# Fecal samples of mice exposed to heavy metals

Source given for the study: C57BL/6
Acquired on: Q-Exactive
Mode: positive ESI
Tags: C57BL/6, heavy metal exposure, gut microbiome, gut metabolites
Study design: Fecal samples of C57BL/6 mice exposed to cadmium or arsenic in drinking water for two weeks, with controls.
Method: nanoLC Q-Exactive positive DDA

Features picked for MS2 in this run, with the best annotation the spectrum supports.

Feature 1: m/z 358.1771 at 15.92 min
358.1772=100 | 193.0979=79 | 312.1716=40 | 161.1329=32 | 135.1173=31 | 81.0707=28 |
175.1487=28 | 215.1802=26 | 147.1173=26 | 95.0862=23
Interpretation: Best formula C19H23N3O4 as [M+H]+; not identified further.
Fragment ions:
  m/z 81.0707 C6H9+
  m/z 95.0862 C7H11+
  m/z 135.1173 C10H15+
  m/z 147.1173 C11H15+
  m/z 161.1329 C12H17+
  m/z 175.1487 C13H19+
  m/z 193.0979 C10H13N2O2+
  m/z 215.1802 C16H23+
  m/z 312.1716 C18H22N3O2+
  m/z 358.1772 C19H24N3O4+ (precursor)

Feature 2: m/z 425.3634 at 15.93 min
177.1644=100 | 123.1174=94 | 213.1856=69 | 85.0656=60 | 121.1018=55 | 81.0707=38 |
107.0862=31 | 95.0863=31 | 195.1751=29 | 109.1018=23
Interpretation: Ion formula C26H49O4+; adduct and structure open. Estimated probability 1.00.
Fragment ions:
  m/z 81.0707 C6H9+
  m/z 85.0656 C5H9O+
  m/z 95.0863 C7H11+
  m/z 107.0862 C8H11+
  m/z 109.1018 C8H13+
  m/z 121.1018 C9H13+
  m/z 123.1174 C9H15+
  m/z 177.1644 C13H21+
  m/z 195.1751 C13H23O+
  m/z 213.1856 C13H25O2+

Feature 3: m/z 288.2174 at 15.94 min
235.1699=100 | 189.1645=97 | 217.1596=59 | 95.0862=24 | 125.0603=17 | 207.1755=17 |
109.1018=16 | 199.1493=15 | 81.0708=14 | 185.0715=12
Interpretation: Ion formula C15H30NO4+; adduct and structure open. Estimated probability 1.00.
Fragment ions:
  m/z 81.0708 C6H9+
  m/z 95.0862 C7H11+
  m/z 109.1018 C8H13+
  m/z 125.0603 C7H9O2+
  m/z 189.1645 C14H21+
  m/z 199.1493 C15H19+
  m/z 207.1755 C14H23O+
  m/z 217.1596 C15H21O+
  m/z 235.1699 C15H23O2+

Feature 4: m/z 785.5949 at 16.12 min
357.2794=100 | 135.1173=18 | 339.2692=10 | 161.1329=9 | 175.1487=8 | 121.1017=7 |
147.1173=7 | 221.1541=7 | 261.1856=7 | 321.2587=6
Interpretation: Ion formula C48H81O8+; adduct and structure open. Estimated probability 1.00.
Candidates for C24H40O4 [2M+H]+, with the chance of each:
  Deoxycholic acid, CC(CCC(=O)O)C1CCC2C3CCC4CC(O)CCC4(C)C3CC(O)C12C: 30%
  ChenoDeoxyCholic acid, CC(CCC(=O)O)C1CCC2C3C(O)CC4CC(O)CCC4(C)C3CCC12C: 14%
  Hyodeoxycholic acid, CC(CCC(=O)O)C1CCC2C3CC(O)C4CC(O)CCC4(C)C3CCC12C: 7%
  1beta,3alpha-Dihydroxy-5beta-cholan-24-oic Acid, CC(CCC(=O)O)C1CCC2C3CCC4CC(O)CC(O)C4(C)C3CCC12C: 4%
  CC(CCC(=O)O)C1CCC2C3CCC4CC(O)CCC4(C)C3C(O)CC12C: 4%
  not listed: 41%
Fragment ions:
  m/z 121.1017 C9H13+
  m/z 135.1173 C10H15+
  m/z 147.1173 C11H15+
  m/z 161.1329 C12H17+
  m/z 175.1487 C13H19+
  m/z 221.1541 C14H21O2+
  m/z 261.1856 C17H25O2+
  m/z 321.2587 C24H33+
  m/z 339.2692 C24H35O+
  m/z 357.2794 C24H37O2+

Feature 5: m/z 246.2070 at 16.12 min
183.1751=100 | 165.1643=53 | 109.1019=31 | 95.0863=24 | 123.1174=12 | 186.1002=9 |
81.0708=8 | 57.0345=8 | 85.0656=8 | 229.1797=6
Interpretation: Ion formula C13H28NO3+; adduct and structure open. Estimated probability 1.00.
Fragment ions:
  m/z 57.0345 C3H5O+
  m/z 81.0708 C6H9+
  m/z 85.0656 C5H9O+
  m/z 95.0863 C7H11+
  m/z 109.1019 C8H13+
  m/z 123.1174 C9H15+
  m/z 165.1643 C12H21+
  m/z 183.1751 C12H23O+

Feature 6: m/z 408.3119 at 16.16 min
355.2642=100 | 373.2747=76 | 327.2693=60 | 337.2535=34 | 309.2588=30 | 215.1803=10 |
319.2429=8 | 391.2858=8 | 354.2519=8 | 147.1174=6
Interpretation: Ion formula C24H42NO4+; adduct and structure open. Estimated probability 1.00.
Fragment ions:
  m/z 147.1174 C11H15+
  m/z 215.1803 C16H23+
  m/z 309.2588 C23H33+
  m/z 319.2429 C24H31+
  m/z 327.2693 C23H35O+
  m/z 337.2535 C24H33O+
  m/z 355.2642 C24H35O2+
  m/z 373.2747 C24H37O3+
  m/z 391.2858 C24H39O4+

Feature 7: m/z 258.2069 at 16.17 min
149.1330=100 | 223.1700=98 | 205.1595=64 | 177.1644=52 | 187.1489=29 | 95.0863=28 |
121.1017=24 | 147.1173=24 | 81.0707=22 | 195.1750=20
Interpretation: Ion formula C14H28NO3+; adduct and structure open. Estimated probability 1.00.
Fragment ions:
  m/z 81.0707 C6H9+
  m/z 95.0863 C7H11+
  m/z 121.1017 C9H13+
  m/z 147.1173 C11H15+
  m/z 149.1330 C11H17+
  m/z 177.1644 C13H21+
  m/z 187.1489 C14H19+
  m/z 195.1750 C13H23O+
  m/z 205.1595 C14H21O+
  m/z 223.1700 C14H23O2+

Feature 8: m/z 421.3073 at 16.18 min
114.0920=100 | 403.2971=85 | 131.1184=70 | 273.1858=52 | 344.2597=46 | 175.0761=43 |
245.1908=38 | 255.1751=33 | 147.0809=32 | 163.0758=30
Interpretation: Ion formula probably C24H41N2O4+. Estimated probability 0.89.
Fragment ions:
  m/z 114.0920 C6H12NO+
  m/z 131.1184 C6H15N2O+
  m/z 147.0809 C10H11O+
  m/z 163.0758 C10H11O2+
  m/z 175.0761 C11H11O2+
  m/z 245.1908 C17H25O+
  m/z 273.1858 C18H25O2+
  m/z 344.2597 C22H34NO2+
  m/z 403.2971 C24H39N2O3+

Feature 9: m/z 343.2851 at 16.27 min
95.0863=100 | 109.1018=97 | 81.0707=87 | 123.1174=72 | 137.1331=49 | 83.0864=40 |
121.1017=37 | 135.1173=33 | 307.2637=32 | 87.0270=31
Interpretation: Ion C20H39O4+, likely [M+H]+ of C20H38O4; structure open. Estimated probability 0.73.
Fragment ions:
  m/z 81.0707 C6H9+
  m/z 83.0864 C6H11+
  m/z 95.0863 C7H11+
  m/z 109.1018 C8H13+
  m/z 121.1017 C9H13+
  m/z 123.1174 C9H15+
  m/z 135.1173 C10H15+
  m/z 137.1331 C10H17+
  m/z 307.2637 C20H35O2+

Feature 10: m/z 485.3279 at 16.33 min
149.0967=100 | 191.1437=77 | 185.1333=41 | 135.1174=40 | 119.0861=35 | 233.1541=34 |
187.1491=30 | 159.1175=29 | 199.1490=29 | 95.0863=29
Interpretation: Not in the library, but it fragments like a known compound (COC(=O)C1(C)CCC2(C)CCC3(C)C(=C2C1)CC(=O)C1C2(C)CCC(=O)C(C)(C)C2CCC13C) offset by +1.9793 = +O -CH2. (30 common, 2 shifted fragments) So [M+H]+ of C30H44O5. The scaffold is a hypothesis.
Fragment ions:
  m/z 95.0863 C7H11+
  m/z 119.0861 C9H11+
  m/z 135.1174 C10H15+
  m/z 149.0967 C10H13O+
  m/z 159.1175 C12H15+
  m/z 187.1491 C14H19+
  m/z 191.1437 C13H19O+
  m/z 199.1490 C15H19+
  m/z 233.1541 C15H21O2+

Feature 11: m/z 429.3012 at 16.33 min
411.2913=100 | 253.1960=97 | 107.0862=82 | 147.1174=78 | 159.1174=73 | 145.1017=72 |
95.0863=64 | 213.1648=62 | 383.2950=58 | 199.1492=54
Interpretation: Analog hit: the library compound | CC(CCCC(CO)C(=O)O)C1CCC2C3C(O)CC4CC(O)CCC4(C)C3CC(O)C12C | [M+H-2H2O]+ | delta -2.0157 | -H2. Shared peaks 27, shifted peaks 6. Ion formula C27H41O4+. The link is tentative.
Fragment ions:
  m/z 95.0863 C7H11+
  m/z 107.0862 C8H11+
  m/z 145.1017 C11H13+
  m/z 147.1174 C11H15+
  m/z 159.1174 C12H15+
  m/z 199.1492 C15H19+
  m/z 213.1648 C16H21+
  m/z 253.1960 C19H25+
  m/z 411.2913 C27H39O3+

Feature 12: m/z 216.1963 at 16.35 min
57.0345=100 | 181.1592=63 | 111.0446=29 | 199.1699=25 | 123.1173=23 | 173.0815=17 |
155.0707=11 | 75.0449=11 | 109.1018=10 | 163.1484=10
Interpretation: Ion C12H26NO2+, likely [M+NH4]+ of C12H22O2; structure open. Estimated probability 0.99.
Fragment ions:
  m/z 57.0345 C3H5O+
  m/z 75.0449 C3H7O2+
  m/z 109.1018 C8H13+
  m/z 123.1173 C9H15+
  m/z 163.1484 C12H19+
  m/z 181.1592 C12H21O+
  m/z 199.1699 C12H23O2+

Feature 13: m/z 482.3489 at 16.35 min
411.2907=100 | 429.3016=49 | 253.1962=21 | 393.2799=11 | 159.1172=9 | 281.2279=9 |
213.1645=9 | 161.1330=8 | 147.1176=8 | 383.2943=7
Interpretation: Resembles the [M+NH4]+ spectrum of trihydroxycholestanoic acid (CC(CCCC(C)C1CCC2C3C(O)CC4CC(O)CCC4(C)C3CC(O)C12C)C(=O)O, m/z 468.3684); the precursor differs by +O -H2. (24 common, 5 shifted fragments) That gives C27H44O6 ([M+NH4]+). Probably CH2 oxidized to a carbonyl; the site is not known. The formula is firmer than the structure.
Fragment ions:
  m/z 147.1176 C11H15+
  m/z 159.1172 C12H15+
  m/z 161.1330 C12H17+
  m/z 213.1645 C16H21+
  m/z 253.1962 C19H25+
  m/z 393.2799 C27H37O2+
  m/z 411.2907 C27H39O3+
  m/z 429.3016 C27H41O4+

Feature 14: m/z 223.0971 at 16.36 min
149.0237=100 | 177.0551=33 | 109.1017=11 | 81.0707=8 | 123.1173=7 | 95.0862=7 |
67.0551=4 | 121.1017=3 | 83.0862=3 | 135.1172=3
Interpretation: Diethyl phthalate, CCOC(=O)c1ccccc1C(=O)OCC or a close isomer (C12H14O4, [M+H]+). Likely class: Benzene and substituted derivatives. Estimated probability 0.90.
Candidates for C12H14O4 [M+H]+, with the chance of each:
  Diethyl phthalate, CCOC(=O)c1ccccc1C(=O)OCC: 41%
  not listed: 59%
Fragment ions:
  m/z 67.0551 C5H7+
  m/z 81.0707 C6H9+
  m/z 95.0862 C7H11+
  m/z 109.1017 C8H13+
  m/z 123.1173 C9H15+
  m/z 149.0237 C8H5O3+
  m/z 177.0551 C10H9O3+

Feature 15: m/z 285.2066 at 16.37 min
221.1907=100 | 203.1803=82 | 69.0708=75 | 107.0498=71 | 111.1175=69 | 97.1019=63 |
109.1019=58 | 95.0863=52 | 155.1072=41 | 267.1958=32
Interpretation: Ion formula C16H29O4+; adduct and structure open. Estimated probability 0.99.
Fragment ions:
  m/z 69.0708 C5H9+
  m/z 95.0863 C7H11+
  m/z 97.1019 C7H13+
  m/z 107.0498 C7H7O+
  m/z 109.1019 C8H13+
  m/z 111.1175 C8H15+
  m/z 155.1072 C9H15O2+
  m/z 203.1803 C15H23+
  m/z 221.1907 C15H25O+
  m/z 267.1958 C16H27O3+

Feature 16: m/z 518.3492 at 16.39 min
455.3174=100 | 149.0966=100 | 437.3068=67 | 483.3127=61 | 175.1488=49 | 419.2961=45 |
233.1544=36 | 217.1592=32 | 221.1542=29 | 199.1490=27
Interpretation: Ion formula C30H48NO6+; adduct and structure open. Estimated probability 0.99.
Fragment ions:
  m/z 149.0966 C10H13O+
  m/z 175.1488 C13H19+
  m/z 199.1490 C15H19+
  m/z 217.1592 C15H21O+
  m/z 221.1542 C14H21O2+
  m/z 233.1544 C15H21O2+
  m/z 419.2961 C29H39O2+
  m/z 437.3068 C29H41O3+
  m/z 455.3174 C29H43O4+
  m/z 483.3127 C30H43O5+

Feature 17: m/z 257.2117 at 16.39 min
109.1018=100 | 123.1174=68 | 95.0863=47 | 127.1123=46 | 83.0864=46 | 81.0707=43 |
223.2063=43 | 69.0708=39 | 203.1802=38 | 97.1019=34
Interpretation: Ion C15H29O3+, likely [M+H]+ of C15H28O3; structure open. Estimated probability 0.90.
Fragment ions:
  m/z 69.0708 C5H9+
  m/z 81.0707 C6H9+
  m/z 83.0864 C6H11+
  m/z 95.0863 C7H11+
  m/z 97.1019 C7H13+
  m/z 109.1018 C8H13+
  m/z 123.1174 C9H15+
  m/z 127.1123 C8H15O+
  m/z 203.1802 C15H23+

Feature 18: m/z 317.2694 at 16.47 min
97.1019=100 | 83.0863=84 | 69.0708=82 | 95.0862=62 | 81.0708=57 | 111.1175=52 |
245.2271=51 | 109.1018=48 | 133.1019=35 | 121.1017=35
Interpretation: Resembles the [M+H]+ spectrum of Methyl 12-hydroxyoctadecanoate (CCCCCCC(O)CCCCCCCCCCC(=O)OC, m/z 315.2894); the precursor differs by +O -CH2. (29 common, 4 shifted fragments) Ion C18H37O4+, neutral C18H36O4. Treat the relationship as a lead only.
Fragment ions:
  m/z 69.0708 C5H9+
  m/z 81.0708 C6H9+
  m/z 83.0863 C6H11+
  m/z 95.0862 C7H11+
  m/z 97.1019 C7H13+
  m/z 109.1018 C8H13+
  m/z 111.1175 C8H15+
  m/z 121.1017 C9H13+

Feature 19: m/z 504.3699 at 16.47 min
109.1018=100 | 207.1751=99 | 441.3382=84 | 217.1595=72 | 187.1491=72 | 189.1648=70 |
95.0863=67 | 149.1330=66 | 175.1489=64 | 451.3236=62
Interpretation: Ion formula C30H50NO5+; adduct and structure open. Estimated probability 0.99.
Fragment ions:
  m/z 95.0863 C7H11+
  m/z 109.1018 C8H13+
  m/z 149.1330 C11H17+
  m/z 175.1489 C13H19+
  m/z 187.1491 C14H19+
  m/z 189.1648 C14H21+
  m/z 207.1751 C14H23O+
  m/z 217.1595 C15H21O+
  m/z 441.3382 C29H45O3+
  m/z 451.3236 C30H43O3+

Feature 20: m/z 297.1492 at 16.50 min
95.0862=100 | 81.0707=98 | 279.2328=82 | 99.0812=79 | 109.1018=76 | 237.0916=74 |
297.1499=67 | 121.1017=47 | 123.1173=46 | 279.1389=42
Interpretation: Ion formula C19H21O3+; adduct and structure open. Estimated probability 0.99.
Fragment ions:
  m/z 81.0707 C6H9+
  m/z 95.0862 C7H11+
  m/z 99.0812 C6H11O+
  m/z 109.1018 C8H13+
  m/z 121.1017 C9H13+
  m/z 123.1173 C9H15+
  m/z 237.0916 C16H13O2+
  m/z 279.1389 C19H19O2+
  m/z 297.1499 C19H21O3+ (precursor)

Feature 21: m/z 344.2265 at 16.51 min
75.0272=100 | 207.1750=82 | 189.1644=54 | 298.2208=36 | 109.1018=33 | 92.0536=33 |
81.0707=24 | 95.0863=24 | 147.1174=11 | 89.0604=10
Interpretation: Ion C18H34NO3S+, likely [M+H]+ of C18H33NO3S; structure open. Estimated probability 0.93.
Fragment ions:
  m/z 75.0272 C3H7S+
  m/z 81.0707 C6H9+
  m/z 92.0536 C3H10NS+
  m/z 95.0863 C7H11+
  m/z 109.1018 C8H13+
  m/z 147.1174 C11H15+
  m/z 189.1644 C14H21+
  m/z 207.1750 C14H23O+
  m/z 298.2208 C17H32NOS+

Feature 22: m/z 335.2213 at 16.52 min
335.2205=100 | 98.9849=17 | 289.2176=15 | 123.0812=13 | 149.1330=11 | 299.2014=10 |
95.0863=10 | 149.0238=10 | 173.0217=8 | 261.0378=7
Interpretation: Ion formula C18H32NaO4+; adduct and structure open. Another ion of the same compound would help confirm this. Estimated probability 0.95.
Fragment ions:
  m/z 95.0863 C7H11+
  m/z 123.0812 C8H11O+
  m/z 149.1330 C11H17+
  m/z 335.2205 C18H32NaO4+ (precursor)

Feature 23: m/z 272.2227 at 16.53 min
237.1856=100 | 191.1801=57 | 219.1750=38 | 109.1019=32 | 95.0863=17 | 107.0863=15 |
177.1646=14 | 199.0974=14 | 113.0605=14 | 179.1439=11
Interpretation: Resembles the [M+NH4]+ spectrum of a known compound (C=CC(C)(O)CCC=C(C)C1CC=C(C)C(=O)O1, m/z 268.1907); the precursor differs by +H4. 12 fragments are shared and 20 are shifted. That gives C15H26O3 ([M+NH4]+). The link is tentative.
Fragment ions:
  m/z 95.0863 C7H11+
  m/z 107.0863 C8H11+
  m/z 109.1019 C8H13+
  m/z 113.0605 C6H9O2+
  m/z 177.1646 C13H21+
  m/z 191.1801 C14H23+
  m/z 219.1750 C15H23O+
  m/z 237.1856 C15H25O2+

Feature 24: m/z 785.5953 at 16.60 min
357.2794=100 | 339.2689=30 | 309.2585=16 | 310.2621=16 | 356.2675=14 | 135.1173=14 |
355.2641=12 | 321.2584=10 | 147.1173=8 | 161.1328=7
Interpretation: Ion formula C48H81O8+; adduct and structure open. Estimated probability 1.00.
Candidates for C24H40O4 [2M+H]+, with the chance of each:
  Deoxycholic acid, CC(CCC(=O)O)C1CCC2C3CCC4CC(O)CCC4(C)C3CC(O)C12C: 30%
  ChenoDeoxyCholic acid, CC(CCC(=O)O)C1CCC2C3C(O)CC4CC(O)CCC4(C)C3CCC12C: 13%
  Hyodeoxycholic acid, CC(CCC(=O)O)C1CCC2C3CC(O)C4CC(O)CCC4(C)C3CCC12C: 5%
  CC(CCC(=O)O)C1CCC2C3CCC4CC(O)CCC4(C)C3C(O)CC12C: 4%
  1beta,3alpha-Dihydroxy-5beta-cholan-24-oic Acid, CC(CCC(=O)O)C1CCC2C3CCC4CC(O)CC(O)C4(C)C3CCC12C: 3%
  not listed: 45%
Fragment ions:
  m/z 135.1173 C10H15+
  m/z 147.1173 C11H15+
  m/z 161.1328 C12H17+
  m/z 309.2585 C23H33+
  m/z 321.2584 C24H33+
  m/z 339.2689 C24H35O+
  m/z 355.2641 C24H35O2+
  m/z 357.2794 C24H37O2+

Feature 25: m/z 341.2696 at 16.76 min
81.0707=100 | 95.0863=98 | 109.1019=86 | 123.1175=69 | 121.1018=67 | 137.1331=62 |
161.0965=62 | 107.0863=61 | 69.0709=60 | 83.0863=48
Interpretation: Level 3: related to FA 20:3, with +H2O2 (+34.0055 Da). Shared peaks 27, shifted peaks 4. Ion C20H37O4+, neutral C20H36O4. Treat the relationship as a lead only.
Fragment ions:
  m/z 69.0709 C5H9+
  m/z 81.0707 C6H9+
  m/z 83.0863 C6H11+
  m/z 95.0863 C7H11+
  m/z 107.0863 C8H11+
  m/z 109.1019 C8H13+
  m/z 121.1018 C9H13+
  m/z 123.1175 C9H15+
  m/z 137.1331 C10H17+

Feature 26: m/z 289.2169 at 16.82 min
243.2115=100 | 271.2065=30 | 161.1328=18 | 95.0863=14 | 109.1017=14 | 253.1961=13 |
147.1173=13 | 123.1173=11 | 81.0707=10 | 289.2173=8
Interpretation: Ion formula C19H29O2+; adduct and structure open. Estimated probability 1.00.
Fragment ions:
  m/z 81.0707 C6H9+
  m/z 95.0863 C7H11+
  m/z 109.1017 C8H13+
  m/z 123.1173 C9H15+
  m/z 147.1173 C11H15+
  m/z 161.1328 C12H17+
  m/z 243.2115 C18H27+
  m/z 253.1961 C19H25+
  m/z 271.2065 C19H27O+
  m/z 289.2173 C19H29O2+ (precursor)

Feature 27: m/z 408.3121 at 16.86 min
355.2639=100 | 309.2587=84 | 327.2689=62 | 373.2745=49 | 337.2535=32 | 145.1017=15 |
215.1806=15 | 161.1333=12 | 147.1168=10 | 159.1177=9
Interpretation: Ion formula C24H42NO4+; adduct and structure open. Likely class: Steroids and steroid derivatives. Estimated probability 1.00.
Fragment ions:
  m/z 145.1017 C11H13+
  m/z 147.1168 C11H15+
  m/z 159.1177 C12H15+
  m/z 161.1333 C12H17+
  m/z 215.1806 C16H23+
  m/z 309.2587 C23H33+
  m/z 327.2689 C23H35O+
  m/z 337.2535 C24H33O+
  m/z 355.2639 C24H35O2+
  m/z 373.2745 C24H37O3+

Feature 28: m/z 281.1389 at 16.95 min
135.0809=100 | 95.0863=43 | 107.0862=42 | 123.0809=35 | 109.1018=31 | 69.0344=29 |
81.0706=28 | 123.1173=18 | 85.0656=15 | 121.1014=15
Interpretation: Ion formula C15H21O5+; adduct and structure open. Estimated probability 0.99.
Fragment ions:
  m/z 69.0344 C4H5O+
  m/z 81.0706 C6H9+
  m/z 85.0656 C5H9O+
  m/z 95.0863 C7H11+
  m/z 107.0862 C8H11+
  m/z 109.1018 C8H13+
  m/z 121.1014 C9H13+
  m/z 123.0809 C8H11O+
  m/z 123.1173 C9H15+
  m/z 135.0809 C9H11O+

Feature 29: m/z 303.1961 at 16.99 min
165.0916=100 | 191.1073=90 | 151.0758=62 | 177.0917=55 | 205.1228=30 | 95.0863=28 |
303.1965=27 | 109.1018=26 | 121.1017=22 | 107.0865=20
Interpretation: Ion formula C19H27O3+; adduct and structure open. Estimated probability 0.99.
Fragment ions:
  m/z 95.0863 C7H11+
  m/z 107.0865 C8H11+
  m/z 109.1018 C8H13+
  m/z 121.1017 C9H13+
  m/z 151.0758 C9H11O2+
  m/z 165.0916 C10H13O2+
  m/z 177.0917 C11H13O2+
  m/z 191.1073 C12H15O2+
  m/z 205.1228 C13H17O2+
  m/z 303.1965 C19H27O3+ (precursor)

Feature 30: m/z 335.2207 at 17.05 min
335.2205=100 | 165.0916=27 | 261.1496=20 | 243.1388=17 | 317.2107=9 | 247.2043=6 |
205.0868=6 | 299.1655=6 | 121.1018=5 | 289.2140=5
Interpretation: Ion formula C18H32NaO4+; adduct and structure open. Another ion of the same compound would help confirm this. Estimated probability 0.92.
Fragment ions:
  m/z 121.1018 C9H13+
  m/z 165.0916 C10H13O2+
  m/z 247.2043 C15H28NaO+
  m/z 289.2140 C17H30NaO2+
  m/z 317.2107 C18H30NaO3+
  m/z 335.2205 C18H32NaO4+ (precursor)
